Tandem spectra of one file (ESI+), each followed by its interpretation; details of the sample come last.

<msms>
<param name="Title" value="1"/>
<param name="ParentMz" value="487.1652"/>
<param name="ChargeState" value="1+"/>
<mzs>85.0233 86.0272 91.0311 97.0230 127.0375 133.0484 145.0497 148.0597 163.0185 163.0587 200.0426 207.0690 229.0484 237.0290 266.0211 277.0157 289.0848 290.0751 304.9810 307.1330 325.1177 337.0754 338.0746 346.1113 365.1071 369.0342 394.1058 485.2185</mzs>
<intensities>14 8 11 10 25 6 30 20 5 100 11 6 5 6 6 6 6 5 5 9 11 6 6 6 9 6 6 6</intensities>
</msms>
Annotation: Ion formula C18H31O15+; adduct and structure open. Elutes at 0.3 min.
Peak formulas, by exact mass: m/z 365.1071 C14H21O11+ | m/z 337.0754 C12H17O11+ | m/z 229.0484 C13H9O4+ | m/z 163.0587 C6H11O5+ | m/z 145.0497 C6H9O4+ | m/z 133.0484 C5H9O4+ | m/z 127.0375 C6H7O3+

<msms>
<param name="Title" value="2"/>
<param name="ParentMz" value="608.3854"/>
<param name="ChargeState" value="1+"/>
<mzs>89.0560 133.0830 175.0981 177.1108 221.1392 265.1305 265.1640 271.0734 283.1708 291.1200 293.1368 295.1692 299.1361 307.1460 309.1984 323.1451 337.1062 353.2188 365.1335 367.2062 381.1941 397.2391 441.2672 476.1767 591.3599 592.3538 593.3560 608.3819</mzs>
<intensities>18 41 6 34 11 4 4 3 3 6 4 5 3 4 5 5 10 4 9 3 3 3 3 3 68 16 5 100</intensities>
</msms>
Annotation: Ion formula C26H58NO14+; adduct and structure open. Elutes at 2.7 min.
Peak formulas, by exact mass: m/z 608.3819 C26H58NO14+ (precursor) | m/z 592.3538 C25H54NO14+ (loss of CH4) | m/z 591.3599 C26H55O14+ (loss of NH3) | m/z 323.1451 C17H23O6+ | m/z 295.1692 C20H23O2+ | m/z 293.1368 C16H21O5+ | m/z 291.1200 C16H19O5+ | m/z 265.1640 C12H25O6+ | m/z 221.1392 C10H21O5+ | m/z 177.1108 C8H17O4+

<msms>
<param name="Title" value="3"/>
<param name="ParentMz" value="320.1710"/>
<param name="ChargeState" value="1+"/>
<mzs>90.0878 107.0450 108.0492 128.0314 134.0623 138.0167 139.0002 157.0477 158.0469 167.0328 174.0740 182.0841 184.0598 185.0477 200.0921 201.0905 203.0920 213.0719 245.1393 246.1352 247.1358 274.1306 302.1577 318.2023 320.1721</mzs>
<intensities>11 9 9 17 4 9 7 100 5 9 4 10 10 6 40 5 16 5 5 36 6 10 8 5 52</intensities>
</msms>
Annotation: Ion C14H26NO7+, likely [M+H]+ of C14H25NO7; structure open. Elutes at 2.8 min.
Peak formulas, by exact mass: m/z 320.1721 C14H26NO7+ (precursor) | m/z 302.1577 C14H24NO6+ (loss of H2O) | m/z 246.1352 C11H20NO5+ (loss of C3H6O2) | m/z 245.1393 C12H21O5+ (loss of C2H5NO2) | m/z 203.0920 C9H15O5+ | m/z 201.0905 C13H13O2+ | m/z 200.0921 C9H14NO4+ | m/z 174.0740 C7H12NO4+ | m/z 167.0328 C8H7O4+ | m/z 157.0477 C7H9O4+ | m/z 138.0167 C6H4NO3+

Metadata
Source: Homo sapiens
Mass spectrometer: maXis
Clinical group: healthy
Material: skin
Title: DrugMetabolism
Accession: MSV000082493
